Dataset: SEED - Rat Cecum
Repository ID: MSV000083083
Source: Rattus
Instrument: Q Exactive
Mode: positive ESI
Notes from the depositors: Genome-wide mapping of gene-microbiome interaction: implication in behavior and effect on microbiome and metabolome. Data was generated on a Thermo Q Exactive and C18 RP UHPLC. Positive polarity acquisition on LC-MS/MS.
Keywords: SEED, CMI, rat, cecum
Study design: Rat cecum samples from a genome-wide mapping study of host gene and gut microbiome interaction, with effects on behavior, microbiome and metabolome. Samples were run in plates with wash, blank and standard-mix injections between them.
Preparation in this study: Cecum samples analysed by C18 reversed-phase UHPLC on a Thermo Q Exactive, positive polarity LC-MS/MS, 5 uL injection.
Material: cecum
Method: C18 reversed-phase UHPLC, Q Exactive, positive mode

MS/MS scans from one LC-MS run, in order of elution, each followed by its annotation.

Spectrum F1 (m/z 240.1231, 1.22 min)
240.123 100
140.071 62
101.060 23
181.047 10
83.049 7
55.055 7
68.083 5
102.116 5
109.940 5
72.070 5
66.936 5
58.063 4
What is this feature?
Composition C12H18NO4+; not identified further. Confidence 0.99.
Ranked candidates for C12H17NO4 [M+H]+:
  CCc1c(O)c(=O)ccn1CCCCC(=O)O (in silico), p=17%
  other, p=83%
Annotated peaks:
  m/z 55.055 C4H7+ loss of C8H11NO4
  m/z 83.049 C5H7O+ loss of C7H11NO3
  m/z 101.060 C5H9O2+ loss of C7H9NO2
  m/z 140.071 C7H10NO2+ loss of C5H8O2
  m/z 240.123 C12H18NO4+ (precursor)

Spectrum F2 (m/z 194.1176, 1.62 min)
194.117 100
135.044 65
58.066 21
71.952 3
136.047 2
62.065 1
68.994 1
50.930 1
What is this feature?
Likely formula C11H15NO2 ([M+H]+, ion C11H16NO2+). Confidence 0.94.
Ranked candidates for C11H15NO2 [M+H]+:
  1,3-Benzodioxolylbutanamine, CCC(N)Cc1ccc2c(c1)OCO2, p=12%
  3-[[ethyl(methyl)amino]methyl]benzoic acid, CCN(C)Cc1cccc(C(=O)O)c1, p=4%
  CNC(C)Cc1cccc(C(=O)O)c1 (in silico), p=3%
  other, p=81%
Annotated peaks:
  m/z 58.066 C3H8N+ loss of C8H8O2
  m/z 135.044 C8H7O2+ loss of C3H9N
  m/z 194.117 C11H16NO2+ (precursor)

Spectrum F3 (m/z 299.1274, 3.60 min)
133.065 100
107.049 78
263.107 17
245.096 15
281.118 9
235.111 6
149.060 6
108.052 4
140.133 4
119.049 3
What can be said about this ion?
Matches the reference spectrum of Enterolactone. Formula C18H18O4, ion [M+H]+, structure O=C1OCC(Cc2cccc(O)c2)C1Cc1cccc(O)c1.
Annotated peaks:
  m/z 107.049 C7H7O+ from *Cc1cccc(O)c1
  m/z 119.049 C8H7O+ loss of C10H12O3
  m/z 133.065 C9H9O+ loss of C9H10O3
  m/z 149.060 C9H9O2+ loss of C9H10O2
  m/z 245.096 C18H13O+ loss of 3 H2O
  m/z 263.107 C18H15O2+ loss of 2 H2O
  m/z 281.118 C18H17O3+ loss of H2O

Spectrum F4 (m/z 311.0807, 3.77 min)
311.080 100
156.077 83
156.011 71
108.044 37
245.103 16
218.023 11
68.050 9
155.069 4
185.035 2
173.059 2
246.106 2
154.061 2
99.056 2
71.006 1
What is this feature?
[M+H]+ of Sulfadimethoxine (C12H14N4O4S); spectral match. COc1cc(NS(=O)(=O)c2ccc(N)cc2)nc(OC)n1.
Annotated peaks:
  m/z 108.044 C6H6NO+
  m/z 156.011 C6H6NO2S+ from *S(=O)(=O)c1ccc(N)cc1
  m/z 156.077 C6H10N3O2+ from *Nc1cc(OC)nc(OC)n1
  m/z 218.023 C6H8N3O4S+ from *S(=O)(=O)Nc1cc(OC)nc(OC)n1
  m/z 245.103 C12H13N4O2+ loss of H2O2S
  m/z 311.080 C12H15N4O4S+ (precursor)

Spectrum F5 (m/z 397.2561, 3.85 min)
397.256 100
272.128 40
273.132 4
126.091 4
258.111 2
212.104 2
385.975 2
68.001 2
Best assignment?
No annotation.

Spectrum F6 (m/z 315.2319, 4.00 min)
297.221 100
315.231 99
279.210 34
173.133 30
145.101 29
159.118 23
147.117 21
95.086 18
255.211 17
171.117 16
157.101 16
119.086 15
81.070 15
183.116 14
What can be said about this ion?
Composition C21H31O2+; not identified further. Likely class: Steroids and steroid derivatives. Confidence 1.00.
Annotated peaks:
  m/z 81.070 C6H9+
  m/z 95.086 C7H11+
  m/z 119.086 C9H11+ loss of C12H20O2
  m/z 145.101 C11H13+ loss of C10H18O2
  m/z 147.117 C11H15+ loss of C10H16O2
  m/z 157.101 C12H13+ loss of C9H18O2
  m/z 159.118 C12H15+ loss of C9H16O2
  m/z 171.117 C13H15+ loss of C8H16O2
  m/z 173.133 C13H17+ loss of C8H14O2
  m/z 183.116 C14H15+ loss of C7H16O2
  m/z 255.211 C19H27+ loss of C2H4O2
  m/z 279.210 C21H27+ loss of 2 H2O
  m/z 297.221 C21H29O+ loss of H2O
  m/z 315.231 C21H31O2+ (precursor)

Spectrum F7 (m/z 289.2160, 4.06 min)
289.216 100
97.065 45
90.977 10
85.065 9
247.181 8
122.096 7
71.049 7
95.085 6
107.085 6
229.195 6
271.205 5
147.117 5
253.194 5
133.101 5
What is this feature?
Composition C19H29O2+; not identified further. Confidence 1.00.
Annotated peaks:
  m/z 71.049 C4H7O+
  m/z 85.065 C5H9O+
  m/z 95.085 C7H11+ loss of C12H18O2
  m/z 97.065 C6H9O+ loss of C13H20O
  m/z 107.085 C8H11+ loss of C11H18O2
  m/z 133.101 C10H13+ loss of C9H16O2
  m/z 147.117 C11H15+ loss of C8H14O2
  m/z 229.195 C17H25+ loss of C2H4O2
  m/z 253.194 C19H25+ loss of 2 H2O
  m/z 271.205 C19H27O+ loss of H2O
  m/z 289.216 C19H29O2+ (precursor)

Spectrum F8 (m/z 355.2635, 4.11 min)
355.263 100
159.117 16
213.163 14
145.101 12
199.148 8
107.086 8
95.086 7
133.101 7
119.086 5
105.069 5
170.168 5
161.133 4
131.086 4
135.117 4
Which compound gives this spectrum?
Composition C24H35O2+; not identified further. Confidence 1.00.
Ranked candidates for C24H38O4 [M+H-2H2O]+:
  Apocholic acid, CC(CCC(=O)O)C1CCC2=C3CCC4CC(O)CCC4(C)C3CC(O)C21C, p=7%
  3a,7k-chenodeoxy-cholic-acid, CC(CCC(=O)O)C1CCC2C3C(=O)CC4CC(O)CCC4(C)C3CCC12C, p=4%
  other, p=89%
Annotated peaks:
  m/z 95.086 C7H11+
  m/z 105.069 C8H9+
  m/z 107.086 C8H11+
  m/z 119.086 C9H11+
  m/z 131.086 C10H11+
  m/z 133.101 C10H13+
  m/z 135.117 C10H15+
  m/z 145.101 C11H13+
  m/z 159.117 C12H15+ loss of C12H20O2
  m/z 161.133 C12H17+ loss of C12H18O2
  m/z 199.148 C15H19+ loss of C9H16O2
  m/z 213.163 C16H21+ loss of C8H14O2
  m/z 355.263 C24H35O2+ (precursor)

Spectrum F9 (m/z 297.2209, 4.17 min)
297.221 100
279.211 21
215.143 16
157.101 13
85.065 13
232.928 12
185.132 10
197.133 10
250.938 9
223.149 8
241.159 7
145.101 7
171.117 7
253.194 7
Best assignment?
Composition C21H29O+; not identified further. Confidence 0.99.
Annotated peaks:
  m/z 85.065 C5H9O+
  m/z 145.101 C11H13+ loss of C10H16O
  m/z 157.101 C12H13+ loss of C9H16O
  m/z 171.117 C13H15+ loss of C8H14O
  m/z 185.132 C14H17+ loss of C7H12O
  m/z 197.133 C15H17+ loss of C6H12O
  m/z 215.143 C15H19O+ loss of C6H10
  m/z 223.149 C17H19+ loss of C4H10O
  m/z 241.159 C17H21O+ loss of C4H8
  m/z 253.194 C19H25+ loss of C2H4O
  m/z 279.211 C21H27+ loss of H2O
  m/z 297.221 C21H29O+ (precursor)

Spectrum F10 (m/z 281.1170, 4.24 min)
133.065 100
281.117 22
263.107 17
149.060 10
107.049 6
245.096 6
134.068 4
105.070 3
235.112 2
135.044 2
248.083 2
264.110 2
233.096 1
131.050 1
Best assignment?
Composition C18H17O3+; not identified further. Confidence 0.98.
Ranked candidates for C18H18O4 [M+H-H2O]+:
  Enterolactone, O=C1OCC(Cc2cccc(O)c2)C1Cc1cccc(O)c1, p=30%
  other, p=70%
Annotated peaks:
  m/z 107.049 C7H7O+ loss of C11H10O2
  m/z 133.065 C9H9O+ loss of C9H8O2
  m/z 149.060 C9H9O2+ loss of C9H8O
  m/z 245.096 C18H13O+ loss of 2 H2O
  m/z 263.107 C18H15O2+ loss of H2O
  m/z 281.117 C18H17O3+ (precursor)

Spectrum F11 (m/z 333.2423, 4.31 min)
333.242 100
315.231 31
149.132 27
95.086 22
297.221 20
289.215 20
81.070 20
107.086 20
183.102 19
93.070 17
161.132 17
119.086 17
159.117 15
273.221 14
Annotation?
Composition C21H33O3+; not identified further. Confidence 1.00.
Ranked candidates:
  Alfaxalone, CC(=O)C1CCC2C3CCC4CC(O)CCC4(C)C3C(=O)CC12C as [M+H]+, p=9%
  Carboprostacyclin, CCCCCC(O)C=CC1C(O)CC2CC(=CCCCC(=O)O)CC21 as [M+H-H2O]+, p=6%
  Pregnanetriolone, CC(O)C1(O)CCC2C3CCC4CC(O)CCC4(C)C3C(=O)CC21C as [M+H-H2O]+, p=5%
  other, p=80%
Annotated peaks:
  m/z 81.070 C6H9+
  m/z 93.070 C7H9+
  m/z 95.086 C7H11+
  m/z 107.086 C8H11+
  m/z 119.086 C9H11+
  m/z 149.132 C11H17+ loss of C10H16O3
  m/z 159.117 C12H15+ loss of C9H18O3
  m/z 161.132 C12H17+ loss of C9H16O3
  m/z 183.102 C10H15O3+ loss of C11H18
  m/z 273.221 C19H29O+ loss of C2H4O2
  m/z 289.215 C19H29O2+ loss of C2H4O
  m/z 297.221 C21H29O+ loss of 2 H2O
  m/z 315.231 C21H31O2+ loss of H2O
  m/z 333.242 C21H33O3+ (precursor)

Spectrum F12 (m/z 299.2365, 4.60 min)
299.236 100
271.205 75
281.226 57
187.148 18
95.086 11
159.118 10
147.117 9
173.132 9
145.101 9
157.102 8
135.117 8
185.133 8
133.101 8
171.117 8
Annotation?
Composition C21H31O+; not identified further. Likely class: Steroids and steroid derivatives. Confidence 1.00.
Ranked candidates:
  5beta-pregnan-3,20-dione, CC(=O)C1CCC2C3CCC4CC(=O)CCC4(C)C3CCC12C as [M+H-H2O]+, p=36%
  CC1=CCC2=C3CCC4CC(=O)CCC4(C)C3CCC2(C)C1 as [M+H]+, p=4%
  C=C=C1CCC2C3CC=C4CC(O)CCC4(C)C3CCC12C as [M+H]+, p=4%
  other, p=56%
Annotated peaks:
  m/z 95.086 C7H11+
  m/z 133.101 C10H13+ loss of C11H18O
  m/z 135.117 C10H15+ loss of C11H16O
  m/z 145.101 C11H13+ loss of C10H18O
  m/z 147.117 C11H15+ loss of C10H16O
  m/z 157.102 C12H13+ loss of C9H18O
  m/z 159.118 C12H15+ loss of C9H16O
  m/z 171.117 C13H15+ loss of C8H16O
  m/z 173.132 C13H17+ loss of C8H14O
  m/z 185.133 C14H17+ loss of C7H14O
  m/z 187.148 C14H19+ loss of C7H12O
  m/z 271.205 C19H27O+ loss of C2H4
  m/z 281.226 C21H29+ loss of H2O
  m/z 299.236 C21H31O+ (precursor)

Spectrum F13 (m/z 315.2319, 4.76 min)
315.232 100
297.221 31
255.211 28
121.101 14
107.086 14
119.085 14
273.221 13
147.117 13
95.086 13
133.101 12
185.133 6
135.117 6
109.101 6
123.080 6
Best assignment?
Composition C21H31O2+; not identified further. Confidence 0.99.
Annotated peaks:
  m/z 95.086 C7H11+
  m/z 107.086 C8H11+
  m/z 109.101 C8H13+
  m/z 119.085 C9H11+ loss of C12H20O2
  m/z 121.101 C9H13+ loss of C12H18O2
  m/z 123.080 C8H11O+ loss of C13H20O
  m/z 133.101 C10H13+ loss of C11H18O2
  m/z 135.117 C10H15+ loss of C11H16O2
  m/z 147.117 C11H15+ loss of C10H16O2
  m/z 185.133 C14H17+ loss of C7H14O2
  m/z 255.211 C19H27+ loss of C2H4O2
  m/z 273.221 C19H29O+ loss of C2H2O
  m/z 297.221 C21H29O+ loss of H2O
  m/z 315.232 C21H31O2+ (precursor)

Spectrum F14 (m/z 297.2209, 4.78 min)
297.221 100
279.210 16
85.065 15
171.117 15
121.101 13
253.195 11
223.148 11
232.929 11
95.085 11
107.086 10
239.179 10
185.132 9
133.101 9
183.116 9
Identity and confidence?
Composition C21H29O+; not identified further. Likely class: Steroids and steroid derivatives. Confidence 0.96.
Annotated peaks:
  m/z 85.065 C5H9O+
  m/z 95.085 C7H11+
  m/z 107.086 C8H11+ loss of C13H18O
  m/z 121.101 C9H13+ loss of C12H16O
  m/z 133.101 C10H13+ loss of C11H16O
  m/z 171.117 C13H15+ loss of C8H14O
  m/z 183.116 C14H15+ loss of C7H14O
  m/z 185.132 C14H17+ loss of C7H12O
  m/z 223.148 C17H19+ loss of C4H10O
  m/z 239.179 C18H23+ loss of C3H6O
  m/z 253.195 C19H25+ loss of C2H4O
  m/z 279.210 C21H27+ loss of H2O
  m/z 297.221 C21H29O+ (precursor)

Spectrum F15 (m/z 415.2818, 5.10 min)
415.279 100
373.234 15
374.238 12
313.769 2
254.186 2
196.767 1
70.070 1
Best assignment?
Unknown.

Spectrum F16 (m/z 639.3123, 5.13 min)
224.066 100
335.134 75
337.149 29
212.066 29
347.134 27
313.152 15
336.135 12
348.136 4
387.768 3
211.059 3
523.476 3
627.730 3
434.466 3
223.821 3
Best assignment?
Unknown.

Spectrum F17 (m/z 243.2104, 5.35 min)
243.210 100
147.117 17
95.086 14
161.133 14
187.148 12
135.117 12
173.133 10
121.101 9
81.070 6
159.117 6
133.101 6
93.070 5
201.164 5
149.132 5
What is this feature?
Composition C18H27+; not identified further. Confidence 1.00.
Annotated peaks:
  m/z 81.070 C6H9+ loss of C12H18
  m/z 93.070 C7H9+ loss of C11H18
  m/z 95.086 C7H11+ loss of C11H16
  m/z 121.101 C9H13+ loss of C9H14
  m/z 133.101 C10H13+ loss of C8H14
  m/z 135.117 C10H15+ loss of C8H12
  m/z 147.117 C11H15+ loss of C7H12
  m/z 149.132 C11H17+ loss of C7H10
  m/z 159.117 C12H15+ loss of C6H12
  m/z 161.133 C12H17+ loss of C6H10
  m/z 173.133 C13H17+ loss of C5H10
  m/z 187.148 C14H19+ loss of C4H8
  m/z 201.164 C15H21+ loss of C3H6
  m/z 243.210 C18H27+ (precursor)

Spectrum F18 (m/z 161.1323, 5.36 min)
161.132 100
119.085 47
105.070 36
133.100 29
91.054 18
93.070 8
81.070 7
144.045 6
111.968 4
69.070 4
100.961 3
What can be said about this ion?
Composition C12H17+; not identified further. Confidence 0.99.
Annotated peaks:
  m/z 69.070 C5H9+ loss of C7H8
  m/z 81.070 C6H9+ loss of C6H8
  m/z 91.054 C7H7+ loss of C5H10
  m/z 93.070 C7H9+ loss of C5H8
  m/z 105.070 C8H9+ loss of C4H8
  m/z 119.085 C9H11+ loss of C3H6
  m/z 133.100 C10H13+ loss of C2H4
  m/z 161.132 C12H17+ (precursor)

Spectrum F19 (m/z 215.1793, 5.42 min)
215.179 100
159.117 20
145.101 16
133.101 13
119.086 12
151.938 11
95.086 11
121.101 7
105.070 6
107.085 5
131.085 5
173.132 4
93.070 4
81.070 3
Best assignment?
Composition C16H23+; not identified further. Confidence 1.00.
Annotated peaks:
  m/z 81.070 C6H9+ loss of C10H14
  m/z 93.070 C7H9+ loss of C9H14
  m/z 95.086 C7H11+ loss of C9H12
  m/z 105.070 C8H9+ loss of C8H14
  m/z 107.085 C8H11+ loss of C8H12
  m/z 119.086 C9H11+ loss of C7H12
  m/z 121.101 C9H13+ loss of C7H10
  m/z 131.085 C10H11+ loss of C6H12
  m/z 133.101 C10H13+ loss of C6H10
  m/z 145.101 C11H13+ loss of C5H10
  m/z 159.117 C12H15+ loss of C4H8
  m/z 173.132 C13H17+ loss of C3H6
  m/z 215.179 C16H23+ (precursor)

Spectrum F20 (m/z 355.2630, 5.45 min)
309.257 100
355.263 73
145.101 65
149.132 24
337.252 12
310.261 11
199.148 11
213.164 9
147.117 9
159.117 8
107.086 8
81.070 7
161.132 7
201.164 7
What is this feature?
Composition C24H35O2+; not identified further. Confidence 1.00.
Annotated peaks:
  m/z 81.070 C6H9+
  m/z 107.086 C8H11+
  m/z 145.101 C11H13+
  m/z 147.117 C11H15+
  m/z 149.132 C11H17+
  m/z 159.117 C12H15+ loss of C12H20O2
  m/z 161.132 C12H17+ loss of C12H18O2
  m/z 199.148 C15H19+ loss of C9H16O2
  m/z 201.164 C15H21+ loss of C9H14O2
  m/z 213.164 C16H21+ loss of C8H14O2
  m/z 309.257 C23H33+ loss of CH2O2
  m/z 337.252 C24H33O+ loss of H2O
  m/z 355.263 C24H35O2+ (precursor)

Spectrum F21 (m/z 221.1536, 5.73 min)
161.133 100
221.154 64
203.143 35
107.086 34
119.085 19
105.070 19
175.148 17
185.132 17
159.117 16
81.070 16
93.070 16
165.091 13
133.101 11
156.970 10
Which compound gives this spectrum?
Likely formula C14H20O2 ([M+H]+, ion C14H21O2+). Confidence 0.86.
Annotated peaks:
  m/z 81.070 C6H9+ loss of C8H12O2
  m/z 93.070 C7H9+ loss of C7H12O2
  m/z 105.070 C8H9+ loss of C6H12O2
  m/z 107.086 C8H11+ loss of C6H10O2
  m/z 119.085 C9H11+ loss of C5H10O2
  m/z 133.101 C10H13+ loss of C4H8O2
  m/z 159.117 C12H15+ loss of C2H6O2
  m/z 161.133 C12H17+ loss of C2H4O2
  m/z 165.091 C10H13O2+ loss of C4H8
  m/z 175.148 C13H19+ loss of CH2O2
  m/z 185.132 C14H17+ loss of 2 H2O
  m/z 203.143 C14H19O+ loss of H2O
  m/z 221.154 C14H21O2+ (precursor)

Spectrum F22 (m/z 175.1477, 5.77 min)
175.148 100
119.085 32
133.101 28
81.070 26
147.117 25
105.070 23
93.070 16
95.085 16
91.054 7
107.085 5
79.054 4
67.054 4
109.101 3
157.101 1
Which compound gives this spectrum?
Composition C13H19+; not identified further. Confidence 1.00.
Annotated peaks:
  m/z 67.054 C5H7+ loss of C8H12
  m/z 79.054 C6H7+ loss of C7H12
  m/z 81.070 C6H9+ loss of C7H10
  m/z 91.054 C7H7+ loss of C6H12
  m/z 93.070 C7H9+ loss of C6H10
  m/z 95.085 C7H11+ loss of C6H8
  m/z 105.070 C8H9+ loss of C5H10
  m/z 107.085 C8H11+ loss of C5H8
  m/z 109.101 C8H13+ loss of C5H6
  m/z 119.085 C9H11+ loss of C4H8
  m/z 133.101 C10H13+ loss of C3H6
  m/z 147.117 C11H15+ loss of C2H4
  m/z 175.148 C13H19+ (precursor)

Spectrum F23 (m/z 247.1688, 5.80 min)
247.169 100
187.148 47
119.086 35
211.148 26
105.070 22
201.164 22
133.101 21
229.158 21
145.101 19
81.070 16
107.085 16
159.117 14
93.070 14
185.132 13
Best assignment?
Composition C16H23O2+; not identified further. May be an in-source fragment. Confidence 1.00.
Annotated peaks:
  m/z 81.070 C6H9+ loss of C10H14O2
  m/z 93.070 C7H9+ loss of C9H14O2
  m/z 105.070 C8H9+ loss of C8H14O2
  m/z 107.085 C8H11+ loss of C8H12O2
  m/z 119.086 C9H11+ loss of C7H12O2
  m/z 133.101 C10H13+ loss of C6H10O2
  m/z 145.101 C11H13+ loss of C5H10O2
  m/z 159.117 C12H15+ loss of C4H8O2
  m/z 185.132 C14H17+ loss of C2H6O2
  m/z 187.148 C14H19+ loss of C2H4O2
  m/z 201.164 C15H21+ loss of CH2O2
  m/z 211.148 C16H19+ loss of 2 H2O
  m/z 229.158 C16H21O+ loss of H2O
  m/z 247.169 C16H23O2+ (precursor)

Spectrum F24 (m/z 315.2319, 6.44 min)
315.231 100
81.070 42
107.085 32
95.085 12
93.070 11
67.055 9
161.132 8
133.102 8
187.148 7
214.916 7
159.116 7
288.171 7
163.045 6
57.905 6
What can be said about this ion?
Composition C21H31O2+; not identified further. Likely class: Steroids and steroid derivatives. Confidence 0.99.
Ranked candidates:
  CC(=O)OC1CCC2C3CCC4=CC(O)CCC4(C)C3CCC12C as [M+H-H2O]+, p=11%
  C#CC1(O)CCC2C3CCC4=CC(O)CCC4(C)C3CCC21C as [M+H]+, p=10%
  oxymetholone, CC12CC(=CO)C(=O)CC1CCC1C2CCC2(C)C1CCC2(C)O as [M+H-H2O]+, p=8%
  CC12CCCC=C1CCC1C2CCC2(C)C1CCC21CC(=O)O1 as [M+H]+, p=7%
  CC12CCCC=C1CCC1C2CCC2(C)C(C(=O)C=O)CCC12 as [M+H]+, p=6%
  other, p=58%
Annotated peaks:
  m/z 67.055 C5H7+
  m/z 81.070 C6H9+
  m/z 93.070 C7H9+
  m/z 95.085 C7H11+
  m/z 107.085 C8H11+
  m/z 133.102 C10H13+ loss of C11H18O2
  m/z 159.116 C12H15+ loss of C9H16O2
  m/z 161.132 C12H17+ loss of C9H14O2
  m/z 187.148 C14H19+ loss of C7H12O2
  m/z 315.231 C21H31O2+ (precursor)

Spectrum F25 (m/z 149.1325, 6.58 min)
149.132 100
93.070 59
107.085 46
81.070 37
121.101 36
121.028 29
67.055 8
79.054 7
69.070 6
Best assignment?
Composition C11H17+; not identified further. Confidence 1.00.
Annotated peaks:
  m/z 67.055 C5H7+ loss of C6H10
  m/z 69.070 C5H9+ loss of C6H8
  m/z 79.054 C6H7+ loss of C5H10
  m/z 81.070 C6H9+ loss of C5H8
  m/z 93.070 C7H9+ loss of C4H8
  m/z 107.085 C8H11+ loss of C3H6
  m/z 121.101 C9H13+ loss of C2H4
  m/z 149.132 C11H17+ (precursor)

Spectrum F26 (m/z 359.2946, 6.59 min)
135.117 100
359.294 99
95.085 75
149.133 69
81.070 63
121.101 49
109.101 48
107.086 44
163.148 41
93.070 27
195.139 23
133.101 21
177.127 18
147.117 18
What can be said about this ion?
[M+H-H2O]+ of Lithocholic acid (C24H40O3); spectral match. C1CC2C3CCC4CC(O)CCC4(C)C3CCC2(C)C1C(C)CCC(=O)O.
Annotated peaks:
  m/z 81.070 C6H9+
  m/z 93.070 C7H9+
  m/z 95.085 C7H11+
  m/z 107.086 C8H11+
  m/z 109.101 C8H13+
  m/z 121.101 C9H13+
  m/z 133.101 C10H13+
  m/z 135.117 C10H15+
  m/z 147.117 C11H15+
  m/z 149.133 C11H17+
  m/z 163.148 C12H19+ loss of C12H20O2
  m/z 177.127 C12H17O+ loss of C12H22O
  m/z 195.139 C12H19O2+ loss of C12H20
  m/z 359.294 C24H39O2+ (precursor)

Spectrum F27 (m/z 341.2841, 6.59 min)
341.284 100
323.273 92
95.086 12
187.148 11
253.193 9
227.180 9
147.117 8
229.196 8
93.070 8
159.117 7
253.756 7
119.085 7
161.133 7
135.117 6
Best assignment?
Composition C24H37O+; not identified further. Confidence 1.00.
Annotated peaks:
  m/z 93.070 C7H9+
  m/z 95.086 C7H11+
  m/z 119.085 C9H11+
  m/z 135.117 C10H15+
  m/z 147.117 C11H15+ loss of C13H22O
  m/z 159.117 C12H15+ loss of C12H22O
  m/z 161.133 C12H17+ loss of C12H20O
  m/z 187.148 C14H19+ loss of C10H18O
  m/z 227.180 C17H23+ loss of C7H14O
  m/z 229.196 C17H25+ loss of C7H12O
  m/z 323.273 C24H35+ loss of H2O
  m/z 341.284 C24H37O+ (precursor)

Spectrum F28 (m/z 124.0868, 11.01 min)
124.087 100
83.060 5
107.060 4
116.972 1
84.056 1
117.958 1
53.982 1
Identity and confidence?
Composition C6H10N3+; not identified further. Likely class: Diazines. Confidence 1.00.
Annotated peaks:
  m/z 83.060 C4H7N2+ loss of C2H3N
  m/z 84.056 C3H6N3+ loss of C3H4
  m/z 107.060 C6H7N2+ loss of NH3
  m/z 124.087 C6H10N3+ (precursor)
